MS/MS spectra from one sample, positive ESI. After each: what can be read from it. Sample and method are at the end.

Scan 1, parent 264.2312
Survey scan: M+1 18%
57.0695; 0.12 "C4H9+"
58.0329; 0.01
59.0487; 0.08 "C3H7O+"
69.0692; 0.01 "C5H9+"
71.0850; 0.11 "C5H11+"
94.0646; 0.06 "C6H8N+"
134.0960; 0.01 "C9H12N+"
141.0851; 0.01
236.1376; 0.02
264.2310; 1.00 "precursor"
Interpretation: The ion is C17H30NO+. Retention 138 s. Energy setting: 35.

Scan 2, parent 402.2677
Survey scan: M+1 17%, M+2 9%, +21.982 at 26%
74.0231; 0.37 "C2H4NO2+"
75.0258; 0.15
102.0543; 0.08 "C4H8NO2+"
149.0259; 0.16 "C5H9O3S+"
166.0523; 0.60 "C5H12NO3S+"
292.2622; 0.16 "C19H34NO+"
338.2675; 1.00 "C20H36NO3+ (loss of CH4OS)"
402.2676; 0.04 "precursor"
Interpretation: C21H40NO4S+; most likely C21H39NO4S as [M+H]+. No structure assigned. Likely class: Carboxylic acids and derivatives. Retention 138 s. Energy setting: 35.

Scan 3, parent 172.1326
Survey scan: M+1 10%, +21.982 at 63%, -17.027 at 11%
70.0648; 0.09 "C4H8N+"
100.0752; 1.00 "C5H10NO+ (loss of C4H8O)"
172.1320; 0.08 "precursor"
Interpretation: C9H18NO2+; most likely C9H17NO2 as [M+H]+. No structure assigned. Retention 137 s. Energy setting: 35.
Structure candidates for C9H17NO2 [M+H]+, most likely first: 13% 2,2-dimethyl-3-morpholin-4-ylpropanal, CC(C)(C=O)CN1CCOCC1; 4% 3-methyl-4-morpholin-4-ylbutan-2-one, CC(=O)C(C)CN1CCOCC1; 83% none of these

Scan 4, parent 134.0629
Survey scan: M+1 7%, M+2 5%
50.9896; 0.05 "H3OS+ (loss of C5H9N)"
56.0491; 0.21 "C3H6N+ (loss of C2H6OS)"
59.9899; 0.46 "CH2NS+ (loss of C4H10O)"
78.0003; 0.10 "CH4NOS+ (loss of C4H8)"
79.0537; 0.06
88.0210; 0.41 "C3H6NS+ (loss of C2H6O)"
106.0315; 0.24 "C3H8NOS+ (loss of C2H4)"
106.0645; 0.10
116.0522; 0.11 "C5H10NS+ (loss of H2O)"
134.0627; 1.00 "precursor"
Interpretation: C5H12NOS+; most likely C5H11NOS as [M+H]+. No structure assigned. Retention 137 s. Energy setting: 35.

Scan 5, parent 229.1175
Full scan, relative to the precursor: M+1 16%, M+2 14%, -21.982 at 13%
70.0647; 0.39 "C4H8N+"
98.0595; 1.00 "C5H8NO+"
126.0543; 0.21 "C6H8NO2+"
142.1584; 0.06
169.0964; 0.07 "C8H13N2O2+ (loss of C2H4O2)"
Interpretation: C10H17N2O4+; most likely C10H16N2O4 as [M+H]+. No structure assigned. Likely class: Carboxylic acids and derivatives. Retention 130 s. Energy setting: 35.
Structure candidates for C10H16N2O4 [M+H]+, most likely first: 8% methyl 2-[[2-(2-oxopyrrolidin-1-yl)acetyl]amino]propanoate, COC(=O)C(C)NC(=O)CN1CCCC1=O; 5% COC(=O)C(C)NC(=O)C1CCCN1C=O (in silico); 87% none of these

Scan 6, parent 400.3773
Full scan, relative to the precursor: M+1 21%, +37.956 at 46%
70.0647; 0.05 "C4H8N+"
311.2932; 1.00 "C20H39O2+ (loss of C4H11NO)"
311.3137; 0.05
400.3776; 0.38 "precursor"
Interpretation: The ion is C24H50NO3+. Retention 138 s. Energy setting: 35.
Structure candidates for C24H50NO3 [M]+, most likely first: 20% 2-hydroxyethyl-dimethyl-(2-octadecanoyloxyethyl)azanium, CCCCCCCCCCCCCCCCCC(=O)OCC[N+](C)(C)CCO; 80% none of these

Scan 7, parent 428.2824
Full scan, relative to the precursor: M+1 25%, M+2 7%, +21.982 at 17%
74.0233; 0.32 "C2H4NO2+"
75.0259; 0.22 "C3H7S+"
102.0547; 0.10 "C4H8NO2+"
130.0492; 0.24 "C5H8NO3+"
147.0755; 0.10
149.0260; 0.17 "C5H9O3S+"
166.0525; 0.92 "C5H12NO3S+"
318.2778; 0.12 "C21H36NO+"
364.2838; 1.00 "C22H38NO3+ (loss of CH4OS)"
383.2908; 0.10
Interpretation: C23H42NO4S+; most likely C23H41NO4S as [M+H]+. No structure assigned. Likely class: Carboxylic acids and derivatives. Retention 136 s. Energy setting: 35.

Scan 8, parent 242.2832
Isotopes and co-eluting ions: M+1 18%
57.0695; 0.29 "C4H9+"
71.0851; 0.22 "C5H11+"
130.1583; 0.08 "C8H20N+"
242.2832; 1.00 "precursor"
Interpretation: The ion is C16H36N+. Likely class: Organonitrogen compounds. Retention 132 s. Energy setting: 35.

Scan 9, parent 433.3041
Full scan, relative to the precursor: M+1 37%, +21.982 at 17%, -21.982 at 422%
67.0538; 0.06 "C5H7+"
83.0598; 0.05 "C4H7N2+"
84.0439; 0.17 "C4H6NO+"
89.0591; 0.05
129.0651; 0.11 "C5H9N2O2+"
130.0492; 0.29 "C5H8NO3+"
133.1005; 0.05 "C10H13+"
147.0756; 0.16 "C5H11N2O3+"
151.0471; 0.05
433.3026; 1.00 "precursor"
Interpretation: C25H41N2O4+; most likely C25H40N2O4 as [M+H]+. No structure assigned. Likely class: Carboxylic acids and derivatives. Retention 130 s. Energy setting: 35.

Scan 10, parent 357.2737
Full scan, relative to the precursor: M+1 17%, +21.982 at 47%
83.0599; 0.17 "C4H7N2+"
84.0439; 0.45 "C4H6NO+"
101.0703; 0.07 "C4H9N2O+"
129.0652; 0.36 "C5H9N2O2+"
130.0492; 1.00 "C5H8NO3+"
147.0757; 0.35 "C5H11N2O3+"
228.2311; 0.11 "C14H30NO+"
296.2938; 0.13
Interpretation: C19H36N2O4, seen as [M+H]+. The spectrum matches Gln-C14:0, CCCCCCCCCCCCCC(=O)NC(CCC(N)=O)C(=O)O (MSI level 2). The spectrum does not place double bonds or branches. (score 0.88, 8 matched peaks). Retention 138 s. Energy setting: 35.

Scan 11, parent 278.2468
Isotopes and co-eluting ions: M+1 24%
57.0695; 0.09 "C4H9+"
59.0488; 0.07 "C3H7O+"
71.0851; 0.11 "C5H11+"
78.9284; 0.03
108.0802; 0.06 "C7H10N+"
111.9528; 0.03
278.2468; 1.00 "precursor"
Interpretation: The ion is C18H32NO+. Retention 136 s. Energy setting: 35.

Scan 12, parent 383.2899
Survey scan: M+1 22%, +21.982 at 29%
81.0695; 0.04 "C6H9+"
83.0598; 0.14 "C4H7N2+"
84.0439; 0.34 "C4H6NO+"
101.0703; 0.08 "C4H9N2O+"
129.0652; 0.36 "C5H9N2O2+"
130.0492; 1.00 "C5H8NO3+"
147.0757; 0.32 "C5H11N2O3+"
237.2202; 0.07 "C16H29O+"
254.2466; 0.04 "C16H32NO+"
Interpretation: Lipid FA 16:1 amide of glutamine (C21H38N2O4, [M+H]+), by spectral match. Class: N-acyl amide. Retention 133 s. Energy setting: 35.

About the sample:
Organism or sample type: Homo sapiens
Instrument: Obitrap ID-X Tribrid
This injection: material: tibial bone; time: 2-10 days (fresh, pre-placement); clinical group: deceased body donor; method: HILIC, positive ESI, metabolomics; decomposition stage: Fresh
Title: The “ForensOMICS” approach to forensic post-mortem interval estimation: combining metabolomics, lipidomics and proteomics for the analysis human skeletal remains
